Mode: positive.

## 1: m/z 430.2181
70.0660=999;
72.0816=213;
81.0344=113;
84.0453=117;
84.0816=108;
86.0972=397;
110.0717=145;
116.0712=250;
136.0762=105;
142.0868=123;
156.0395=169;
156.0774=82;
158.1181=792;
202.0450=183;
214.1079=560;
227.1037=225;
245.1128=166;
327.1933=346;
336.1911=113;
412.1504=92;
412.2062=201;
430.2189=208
C19H32N3O8+; most likely C19H31N3O8 as [M+H]+. No structure assigned. RT = 6.5 min.
Assigned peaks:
- 70.0660 C4H8N+
- 72.0816 C4H10N+
- 81.0344 C5H5O+
- 84.0453 C4H6NO+
- 84.0816 C5H10N+
- 86.0972 C5H12N+
- 110.0717 C5H8N3+
- 116.0712 C5H10NO2+
- 136.0762 C8H10NO+
- 142.0868 C7H12NO2+
- 156.0774 C6H10N3O2+
- 158.1181 C8H16NO2+
- 214.1079 C10H16NO4+
- 227.1037 C10H15N2O4+
- 327.1933 C16H27N2O5+
- 430.2189 C19H32N3O8+ (precursor)

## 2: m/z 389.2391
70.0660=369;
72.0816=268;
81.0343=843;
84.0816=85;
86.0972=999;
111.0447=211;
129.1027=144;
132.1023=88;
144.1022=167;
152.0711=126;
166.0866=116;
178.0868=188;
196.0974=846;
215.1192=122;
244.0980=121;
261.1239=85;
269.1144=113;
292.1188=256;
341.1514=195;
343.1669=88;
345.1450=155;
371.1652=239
Ion formula C17H33N4O6+; adduct and structure open. This ion alone may not settle the call. RT = 6.5 min.
Assigned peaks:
- 70.0660 C4H8N+
- 72.0816 C4H10N+
- 81.0343 C5H5O+
- 84.0816 C5H10N+
- 86.0972 C5H12N+
- 111.0447 C6H7O2+
- 129.1027 C6H13N2O+
- 132.1023 C6H14NO2+
- 144.1022 C7H14NO2+
- 152.0711 C8H10NO2+
- 166.0866 C9H12NO2+
- 178.0868 C10H12NO2+
- 196.0974 C10H14NO3+
- 261.1239 C14H17N2O3+

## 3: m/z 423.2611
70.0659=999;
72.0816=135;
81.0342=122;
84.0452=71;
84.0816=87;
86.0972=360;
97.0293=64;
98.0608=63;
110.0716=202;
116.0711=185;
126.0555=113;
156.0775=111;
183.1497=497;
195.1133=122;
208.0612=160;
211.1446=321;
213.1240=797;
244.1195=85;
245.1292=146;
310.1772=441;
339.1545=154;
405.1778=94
C21H35N4O5+; most likely C21H34N4O5 as [M+H]+. No structure assigned. RT = 6.5 min.
Structure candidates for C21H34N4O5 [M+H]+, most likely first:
- CC(C)CC(N)C(=O)N1CCCC1C(=O)N1CCCC1C(=O)N1CCCC1C(=O)O (in silico), p=12%
- CCC(C)C(N)C(=O)N1CCCC1C(=O)N1CCCC1C(=O)N1CCCC1C(=O)O (in silico), p=9%
- not listed, p=79%
Assigned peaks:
- 70.0659 C4H8N+
- 72.0816 C4H10N+
- 81.0342 C5H5O+
- 84.0452 C4H6NO+
- 84.0816 C5H10N+
- 86.0972 C5H12N+
- 97.0293 C5H5O2+
- 98.0608 C5H8NO+
- 110.0716 C5H8N3+
- 116.0711 C5H10NO2+
- 126.0555 C6H8NO2+
- 156.0775 C6H10N3O2+
- 183.1497 C10H19N2O+
- 195.1133 C10H15N2O2+
- 208.0612 C10H10NO4+
- 211.1446 C11H19N2O2+
- 213.1240 C10H17N2O3+
- 244.1195 C11H18NO5+
- 245.1292 C14H17N2O2+
- 310.1772 C15H24N3O4+

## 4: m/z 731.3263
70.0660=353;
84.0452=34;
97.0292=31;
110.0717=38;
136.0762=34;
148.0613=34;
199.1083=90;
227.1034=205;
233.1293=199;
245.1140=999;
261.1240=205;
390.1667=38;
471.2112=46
C34H47N6O12+; most likely C34H46N6O12 as [M+H]+. No structure assigned. RT = 6.5 min.
Assigned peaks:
- 70.0660 C4H8N+
- 199.1083 C9H15N2O3+
- 227.1034 C10H15N2O4+
- 233.1293 C13H17N2O2+
- 245.1140 C10H17N2O5+
- 261.1240 C14H17N2O3+
- 471.2112 C20H31N4O9+

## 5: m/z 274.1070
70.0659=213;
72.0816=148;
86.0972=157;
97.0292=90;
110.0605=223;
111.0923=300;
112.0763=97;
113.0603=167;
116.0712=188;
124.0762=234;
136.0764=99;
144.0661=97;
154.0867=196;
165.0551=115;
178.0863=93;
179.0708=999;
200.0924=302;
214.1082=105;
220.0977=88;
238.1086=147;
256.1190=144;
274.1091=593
Ion formula C15H16NO4+; adduct and structure open. RT = 6.5 min.
Assigned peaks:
- 70.0659 C4H8N+
- 72.0816 C4H10N+
- 97.0292 C5H5O2+
- 110.0605 C6H8NO+
- 112.0763 C6H10NO+
- 113.0603 C6H9O2+
- 116.0712 C5H10NO2+
- 124.0762 C7H10NO+
- 136.0764 C8H10NO+
- 144.0661 C6H10NO3+
- 154.0867 C8H12NO2+
- 165.0551 C9H9O3+
- 178.0863 C10H12NO2+ loss of C5H4O2
- 179.0708 C10H11O3+ loss of C5H5NO
- 220.0977 C12H14NO3+ loss of C3H2O
- 274.1091 C15H16NO4+ (precursor)

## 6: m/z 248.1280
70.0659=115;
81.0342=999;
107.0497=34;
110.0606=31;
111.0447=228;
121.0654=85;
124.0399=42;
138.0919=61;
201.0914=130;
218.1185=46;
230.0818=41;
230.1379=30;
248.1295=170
Ion formula C14H18NO3+; adduct and structure open. RT = 6.5 min.
Assigned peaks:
- 70.0659 C4H8N+
- 81.0342 C5H5O+
- 111.0447 C6H7O2+
- 121.0654 C8H9O+
- 124.0399 C6H6NO2+
- 138.0919 C8H12NO+
- 201.0914 C13H13O2+ loss of CH5NO
- 218.1185 C13H16NO2+ loss of CH2O
- 248.1295 C14H18NO3+ (precursor)

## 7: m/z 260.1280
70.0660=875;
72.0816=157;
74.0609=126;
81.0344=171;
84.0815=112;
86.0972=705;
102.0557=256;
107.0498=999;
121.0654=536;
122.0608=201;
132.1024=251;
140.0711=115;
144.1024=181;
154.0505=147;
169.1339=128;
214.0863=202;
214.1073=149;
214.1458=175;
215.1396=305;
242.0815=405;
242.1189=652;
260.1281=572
Ion formula C15H18NO3+; adduct and structure open. RT = 6.5 min.
Assigned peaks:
- 70.0660 C4H8N+
- 72.0816 C4H10N+
- 74.0609 C3H8NO+
- 81.0344 C5H5O+
- 84.0815 C5H10N+
- 86.0972 C5H12N+
- 102.0557 C4H8NO2+
- 107.0498 C7H7O+
- 121.0654 C8H9O+
- 122.0608 C7H8NO+
- 140.0711 C7H10NO2+
- 144.1024 C7H14NO2+
- 154.0505 C7H8NO3+
- 214.0863 C13H12NO2+ loss of C2H6O
- 242.1189 C15H16NO2+ loss of H2O
- 260.1281 C15H18NO3+ (precursor)

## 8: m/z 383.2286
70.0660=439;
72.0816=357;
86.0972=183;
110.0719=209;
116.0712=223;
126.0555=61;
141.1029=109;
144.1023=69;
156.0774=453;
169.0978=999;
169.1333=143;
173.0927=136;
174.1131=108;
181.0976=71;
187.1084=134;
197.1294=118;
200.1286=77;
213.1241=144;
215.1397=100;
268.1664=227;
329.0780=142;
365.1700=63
C18H31N4O5+; most likely C18H30N4O5 as [M+H]+. No structure assigned. RT = 6.6 min.
Assigned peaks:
- 70.0660 C4H8N+
- 72.0816 C4H10N+
- 86.0972 C5H12N+
- 110.0719 C5H8N3+
- 116.0712 C5H10NO2+
- 126.0555 C6H8NO2+
- 141.1029 C7H13N2O+
- 144.1023 C7H14NO2+
- 156.0774 C6H10N3O2+
- 169.0978 C8H13N2O2+
- 169.1333 C9H17N2O+
- 173.0927 C7H13N2O3+
- 174.1131 C8H16NO3+
- 181.0976 C9H13N2O2+
- 187.1084 C8H15N2O3+
- 197.1294 C10H17N2O2+
- 200.1286 C10H18NO3+
- 213.1241 C10H17N2O3+
- 215.1397 C10H19N2O3+
- 268.1664 C13H22N3O3+

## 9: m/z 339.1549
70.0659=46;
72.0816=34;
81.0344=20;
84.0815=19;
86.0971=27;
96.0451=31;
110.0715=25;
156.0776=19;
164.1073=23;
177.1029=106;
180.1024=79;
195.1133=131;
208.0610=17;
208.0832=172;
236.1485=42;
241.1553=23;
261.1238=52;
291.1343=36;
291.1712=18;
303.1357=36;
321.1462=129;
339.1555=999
Ion formula C16H23N2O6+; adduct and structure open. RT = 6.6 min.
Assigned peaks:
- 70.0659 C4H8N+
- 72.0816 C4H10N+
- 81.0344 C5H5O+
- 84.0815 C5H10N+
- 86.0971 C5H12N+
- 96.0451 C5H6NO+
- 164.1073 C10H14NO+
- 177.1029 C10H13N2O+
- 180.1024 C10H14NO2+
- 195.1133 C10H15N2O2+
- 208.0610 C10H10NO4+
- 208.0832 C7H14NO6+
- 241.1553 C12H21N2O3+ loss of C4H2O3
- 261.1238 C14H17N2O3+ loss of C2H6O3
- 291.1343 C15H19N2O4+ loss of CH4O2
- 303.1357 C16H19N2O4+ loss of 2 H2O
- 321.1462 C16H21N2O5+ loss of H2O
- 339.1555 C16H23N2O6+ (precursor)

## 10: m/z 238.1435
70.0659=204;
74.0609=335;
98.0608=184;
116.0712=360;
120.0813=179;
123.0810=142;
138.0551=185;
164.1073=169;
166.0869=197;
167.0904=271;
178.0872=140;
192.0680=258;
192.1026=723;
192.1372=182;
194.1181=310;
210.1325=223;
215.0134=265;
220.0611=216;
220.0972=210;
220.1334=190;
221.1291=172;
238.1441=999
C13H20NO3+; most likely C13H19NO3 as [M+H]+. No structure assigned. RT = 6.6 min.
Structure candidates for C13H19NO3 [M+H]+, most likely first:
- 3-hydroxy-2-(3-phenylpropylamino)butanoic acid, CC(O)C(NCCCc1ccccc1)C(=O)O, p=16%
- not listed, p=84%
Assigned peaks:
- 70.0659 C4H8N+
- 74.0609 C3H8NO+
- 98.0608 C5H8NO+
- 116.0712 C5H10NO2+
- 120.0813 C8H10N+
- 123.0810 C8H11O+
- 138.0551 C7H8NO2+
- 164.1073 C10H14NO+ loss of C3H6O2
- 166.0869 C9H12NO2+ loss of C4H8O
- 178.0872 C10H12NO2+ loss of C3H8O
- 192.1026 C11H14NO2+ loss of C2H6O
- 194.1181 C11H16NO2+ loss of C2H4O
- 220.1334 C13H18NO2+ loss of H2O
- 238.1441 C13H20NO3+ (precursor)

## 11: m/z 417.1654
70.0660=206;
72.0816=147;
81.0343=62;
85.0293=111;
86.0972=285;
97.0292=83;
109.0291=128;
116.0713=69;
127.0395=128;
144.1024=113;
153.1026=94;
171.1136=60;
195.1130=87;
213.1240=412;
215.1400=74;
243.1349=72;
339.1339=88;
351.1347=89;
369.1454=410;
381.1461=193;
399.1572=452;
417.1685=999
The ion is best explained as C21H25N2O7+. RT = 6.6 min.
Assigned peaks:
- 70.0660 C4H8N+
- 72.0816 C4H10N+
- 81.0343 C5H5O+
- 85.0293 C4H5O2+
- 86.0972 C5H12N+
- 97.0292 C5H5O2+
- 109.0291 C6H5O2+
- 116.0713 C5H10NO2+
- 127.0395 C6H7O3+
- 144.1024 C7H14NO2+
- 153.1026 C8H13N2O+
- 171.1136 C8H15N2O2+
- 195.1130 C10H15N2O2+
- 213.1240 C10H17N2O3+
- 215.1400 C10H19N2O3+
- 243.1349 C11H19N2O4+
- 339.1339 C16H21NO7+•
- 351.1347 C20H19N2O4+ loss of CH6O3
- 369.1454 C20H21N2O5+ loss of CH4O2
- 381.1461 C21H21N2O5+ loss of 2 H2O
- 399.1572 C21H23N2O6+ loss of H2O
- 417.1685 C21H25N2O7+ (precursor)

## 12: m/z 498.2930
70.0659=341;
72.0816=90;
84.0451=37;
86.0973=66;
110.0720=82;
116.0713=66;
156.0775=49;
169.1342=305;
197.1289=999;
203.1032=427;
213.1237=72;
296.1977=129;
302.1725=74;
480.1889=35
C23H40N5O7+; most likely C23H39N5O7 as [M+H]+. No structure assigned. RT = 6.6 min.
Assigned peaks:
- 70.0659 C4H8N+
- 72.0816 C4H10N+
- 86.0973 C5H12N+
- 110.0720 C5H8N3+
- 116.0713 C5H10NO2+
- 156.0775 C6H10N3O2+
- 169.1342 C9H17N2O+
- 197.1289 C10H17N2O2+
- 203.1032 C8H15N2O4+
- 213.1237 C10H17N2O3+
- 296.1977 C15H26N3O3+
- 302.1725 C13H24N3O5+

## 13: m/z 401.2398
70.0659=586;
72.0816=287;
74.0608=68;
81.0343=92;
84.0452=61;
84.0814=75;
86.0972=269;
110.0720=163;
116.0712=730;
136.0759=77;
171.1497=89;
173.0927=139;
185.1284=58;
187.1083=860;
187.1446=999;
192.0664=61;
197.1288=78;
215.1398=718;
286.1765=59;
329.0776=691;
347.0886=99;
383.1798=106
C18H33N4O6+; most likely C18H32N4O6 as [M+H]+. No structure assigned. RT = 6.6 min.
Assigned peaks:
- 70.0659 C4H8N+
- 72.0816 C4H10N+
- 74.0608 C3H8NO+
- 81.0343 C5H5O+
- 84.0452 C4H6NO+
- 84.0814 C5H10N+
- 86.0972 C5H12N+
- 110.0720 C5H8N3+
- 116.0712 C5H10NO2+
- 136.0759 C8H10NO+
- 171.1497 C9H19N2O+
- 173.0927 C7H13N2O3+
- 185.1284 C9H17N2O2+
- 187.1083 C8H15N2O3+
- 187.1446 C9H19N2O2+
- 192.0664 C10H10NO3+
- 197.1288 C10H17N2O2+
- 215.1398 C10H19N2O3+
- 286.1765 C13H24N3O4+

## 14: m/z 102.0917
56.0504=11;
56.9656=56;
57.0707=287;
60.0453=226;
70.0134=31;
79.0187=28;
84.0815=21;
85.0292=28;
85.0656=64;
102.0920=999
Ion formula C5H12NO+; adduct and structure open. RT = 6.6 min.
Assigned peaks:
- 57.0707 C4H9+ loss of CH3NO
- 60.0453 C2H6NO+ loss of C3H6
- 84.0815 C5H10N+ loss of H2O
- 85.0656 C5H9O+ loss of NH3
- 102.0920 C5H12NO+ (precursor)

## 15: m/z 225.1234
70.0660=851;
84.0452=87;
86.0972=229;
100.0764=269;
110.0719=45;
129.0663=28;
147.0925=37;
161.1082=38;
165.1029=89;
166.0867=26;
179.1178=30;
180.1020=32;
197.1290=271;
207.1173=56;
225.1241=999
Ion formula C11H17N2O3+; adduct and structure open. Likely class: Carboxylic acids and derivatives. RT = 6.6 min.
Assigned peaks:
- 70.0660 C4H8N+
- 84.0452 C4H6NO+
- 86.0972 C5H12N+
- 100.0764 C5H10NO+
- 147.0925 C9H11N2+ loss of C2H6O3
- 161.1082 C10H13N2+ loss of CH2O2 + H2O
- 165.1029 C9H13N2O+ loss of C2H4O2
- 197.1290 C10H17N2O2+ loss of CO
- 225.1241 C11H17N2O3+ (precursor)

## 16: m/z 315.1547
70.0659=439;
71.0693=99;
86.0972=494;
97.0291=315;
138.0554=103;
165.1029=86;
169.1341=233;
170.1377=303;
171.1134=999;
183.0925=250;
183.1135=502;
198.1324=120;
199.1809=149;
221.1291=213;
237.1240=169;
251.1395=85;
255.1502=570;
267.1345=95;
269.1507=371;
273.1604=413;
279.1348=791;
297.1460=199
Ion formula C14H23N2O6+; adduct and structure open. RT = 6.6 min.
Assigned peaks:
- 70.0659 C4H8N+
- 86.0972 C5H12N+
- 97.0291 C5H5O2+
- 138.0554 C7H8NO2+
- 165.1029 C9H13N2O+
- 169.1341 C9H17N2O+
- 171.1134 C8H15N2O2+
- 183.0925 C12H11N2+
- 183.1135 C9H15N2O2+
- 199.1809 C11H23N2O+
- 221.1291 C12H17N2O2+ loss of C2H6O4
- 237.1240 C12H17N2O3+ loss of C2H6O3
- 251.1395 C13H19N2O3+ loss of CH2O2 + H2O
- 267.1345 C13H19N2O4+ loss of CH4O2
- 269.1507 C13H21N2O4+ loss of CH2O2
- 279.1348 C14H19N2O4+ loss of 2 H2O
- 297.1460 C14H21N2O5+ loss of H2O

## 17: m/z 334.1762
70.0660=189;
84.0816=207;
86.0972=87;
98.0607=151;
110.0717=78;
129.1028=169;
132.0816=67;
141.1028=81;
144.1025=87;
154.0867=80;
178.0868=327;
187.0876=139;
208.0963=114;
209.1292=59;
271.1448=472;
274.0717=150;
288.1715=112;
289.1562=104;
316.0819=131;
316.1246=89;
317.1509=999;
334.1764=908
Ion formula probably C17H24N3O4+. RT = 6.6 min.
Assigned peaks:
- 70.0660 C4H8N+
- 84.0816 C5H10N+
- 86.0972 C5H12N+
- 98.0607 C5H8NO+
- 110.0717 C5H8N3+
- 129.1028 C6H13N2O+
- 132.0816 C9H10N+
- 141.1028 C7H13N2O+
- 144.1025 C7H14NO2+
- 154.0867 C8H12NO2+
- 178.0868 C10H12NO2+
- 187.0876 C11H11N2O+
- 209.1292 C11H17N2O2+
- 271.1448 C16H19N2O2+ loss of CH5NO2
- 288.1715 C16H22N3O2+ loss of CH2O2
- 289.1562 C16H21N2O3+ loss of CH3NO
- 317.1509 C17H21N2O4+ loss of NH3
- 334.1764 C17H24N3O4+ (precursor)

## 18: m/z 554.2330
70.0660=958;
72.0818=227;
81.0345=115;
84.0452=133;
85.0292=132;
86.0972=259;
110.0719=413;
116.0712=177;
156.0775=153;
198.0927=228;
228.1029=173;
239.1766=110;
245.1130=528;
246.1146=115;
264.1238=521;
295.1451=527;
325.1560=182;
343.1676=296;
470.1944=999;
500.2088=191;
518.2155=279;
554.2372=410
C25H36N3O11+; most likely C25H35N3O11 as [M+H]+. No structure assigned. RT = 6.6 min.
Assigned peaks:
- 70.0660 C4H8N+
- 72.0818 C4H10N+
- 81.0345 C5H5O+
- 84.0452 C4H6NO+
- 85.0292 C4H5O2+
- 86.0972 C5H12N+
- 110.0719 C5H8N3+
- 116.0712 C5H10NO2+
- 156.0775 C6H10N3O2+
- 198.0927 C13H12NO+
- 228.1029 C14H14NO2+
- 239.1766 C13H23N2O2+
- 264.1238 C14H18NO4+
- 295.1451 C18H19N2O2+
- 325.1560 C19H21N2O3+
- 343.1676 C19H23N2O4+
- 470.1944 C24H28N3O7+ loss of CH8O4
- 518.2155 C25H32N3O9+ loss of 2 H2O
- 554.2372 C25H36N3O11+ (precursor)

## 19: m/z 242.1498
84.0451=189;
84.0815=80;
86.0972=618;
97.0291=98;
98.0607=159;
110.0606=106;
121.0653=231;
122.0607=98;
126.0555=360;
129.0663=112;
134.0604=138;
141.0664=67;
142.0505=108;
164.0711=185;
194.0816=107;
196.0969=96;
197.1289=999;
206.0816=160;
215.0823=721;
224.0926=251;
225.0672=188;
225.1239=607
Ion formula C11H20N3O3+; adduct and structure open. RT = 6.6 min.
Assigned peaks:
- 84.0451 C4H6NO+
- 84.0815 C5H10N+
- 86.0972 C5H12N+
- 97.0291 C5H5O2+
- 98.0607 C5H8NO+
- 110.0606 C6H8NO+
- 121.0653 C8H9O+
- 122.0607 C7H8NO+
- 126.0555 C6H8NO2+
- 129.0663 C5H9N2O2+
- 134.0604 C8H8NO+
- 141.0664 C6H9N2O2+
- 142.0505 C6H8NO3+
- 164.0711 C9H10NO2+ loss of C2H10N2O
- 196.0969 C10H14NO3+ loss of CH6N2
- 197.1289 C10H17N2O2+ loss of CH3NO
- 225.1239 C11H17N2O3+ loss of NH3

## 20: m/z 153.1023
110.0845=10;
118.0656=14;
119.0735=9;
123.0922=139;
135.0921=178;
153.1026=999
Ion formula C8H13N2O+; adduct and structure open. RT = 6.6 min.
Assigned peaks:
- 118.0656 C8H8N+ loss of H2O + NH3
- 123.0922 C7H11N2+ loss of CH2O
- 135.0921 C8H11N2+ loss of H2O
- 153.1026 C8H13N2O+ (precursor)

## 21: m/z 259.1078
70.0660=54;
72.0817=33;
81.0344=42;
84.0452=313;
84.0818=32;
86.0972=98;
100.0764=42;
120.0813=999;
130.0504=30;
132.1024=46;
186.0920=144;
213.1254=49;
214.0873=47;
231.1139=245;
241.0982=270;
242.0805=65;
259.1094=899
Ion formula C14H15N2O3+; adduct and structure open. RT = 6.6 min.
Assigned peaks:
- 70.0660 C4H8N+
- 81.0344 C5H5O+
- 84.0452 C4H6NO+
- 100.0764 C5H10NO+
- 120.0813 C8H10N+
- 186.0920 C12H12NO+ loss of C2H3NO2
- 214.0873 C13H12NO2+ loss of CH3NO
- 231.1139 C13H15N2O2+ loss of CO
- 241.0982 C14H13N2O2+ loss of H2O
- 259.1094 C14H15N2O3+ (precursor)

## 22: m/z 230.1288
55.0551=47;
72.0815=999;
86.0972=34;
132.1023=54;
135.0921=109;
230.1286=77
Ion C13H16N3O+; neutral C13H15N3O, RDBE 8; structure open. RT = 6.6 min.
Assigned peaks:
- 55.0551 C4H7+
- 72.0815 C4H10N+
- 135.0921 C8H11N2+ loss of C5H5NO
- 230.1286 C13H16N3O+ (precursor)

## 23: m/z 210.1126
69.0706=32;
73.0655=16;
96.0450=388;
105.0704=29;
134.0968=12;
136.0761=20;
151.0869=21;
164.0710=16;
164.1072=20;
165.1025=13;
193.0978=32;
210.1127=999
Ion formula probably C11H16NO3+. RT = 6.6 min.
Assigned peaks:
- 69.0706 C5H9+
- 73.0655 C4H9O+
- 96.0450 C5H6NO+
- 105.0704 C8H9+
- 136.0761 C8H10NO+ loss of C3H6O2
- 164.0710 C9H10NO2+ loss of C2H6O
- 164.1072 C10H14NO+ loss of CH2O2
- 210.1127 C11H16NO3+ (precursor)

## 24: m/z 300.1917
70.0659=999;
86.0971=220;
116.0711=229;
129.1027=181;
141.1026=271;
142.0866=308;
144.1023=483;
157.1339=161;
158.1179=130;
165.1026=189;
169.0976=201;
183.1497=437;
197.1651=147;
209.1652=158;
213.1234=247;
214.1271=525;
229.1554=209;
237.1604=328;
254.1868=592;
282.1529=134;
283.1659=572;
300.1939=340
C14H26N3O4+; most likely C14H25N3O4 as [M+H]+. No structure assigned. RT = 6.6 min.
Assigned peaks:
- 70.0659 C4H8N+
- 86.0971 C5H12N+
- 116.0711 C5H10NO2+
- 129.1027 C6H13N2O+
- 141.1026 C7H13N2O+
- 142.0866 C7H12NO2+
- 144.1023 C7H14NO2+
- 157.1339 C8H17N2O+
- 158.1179 C8H16NO2+
- 165.1026 C9H13N2O+
- 169.0976 C8H13N2O2+
- 183.1497 C10H19N2O+
- 197.1651 C11H21N2O+
- 209.1652 C12H21N2O+ loss of C2H5NO3
- 213.1234 C10H17N2O3+ loss of C4H9NO
- 229.1554 C11H21N2O3+ loss of C3H5NO
- 237.1604 C13H21N2O2+ loss of CH5NO2
- 254.1868 C13H24N3O2+ loss of CH2O2
- 283.1659 C14H23N2O4+ loss of NH3
- 300.1939 C14H26N3O4+ (precursor)

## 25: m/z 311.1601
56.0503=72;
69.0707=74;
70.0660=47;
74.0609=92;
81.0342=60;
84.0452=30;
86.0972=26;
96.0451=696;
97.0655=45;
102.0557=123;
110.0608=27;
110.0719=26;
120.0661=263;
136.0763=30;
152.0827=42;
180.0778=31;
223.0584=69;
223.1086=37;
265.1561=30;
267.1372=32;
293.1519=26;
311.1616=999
C15H23N2O5+; most likely C15H22N2O5 as [M+H]+. No structure assigned. RT = 6.6 min.
Assigned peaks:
- 56.0503 C3H6N+
- 69.0707 C5H9+
- 70.0660 C4H8N+
- 74.0609 C3H8NO+
- 81.0342 C5H5O+
- 84.0452 C4H6NO+
- 96.0451 C5H6NO+
- 97.0655 C6H9O+
- 102.0557 C4H8NO2+
- 120.0661 C4H10NO3+
- 136.0763 C8H10NO+
- 223.1086 C11H15N2O3+ loss of C4H8O2
- 265.1561 C14H21N2O3+ loss of CH2O2
- 311.1616 C15H23N2O5+ (precursor)

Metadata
Source given for the study: cereal vinegar sediment (food)
Mass spectrometer: Q Exactive HF-X
Method: positive mode, HSS T3, Q Exactive HF-X
Extract: 80% methanol
Material: cereal vinegar sediment
Data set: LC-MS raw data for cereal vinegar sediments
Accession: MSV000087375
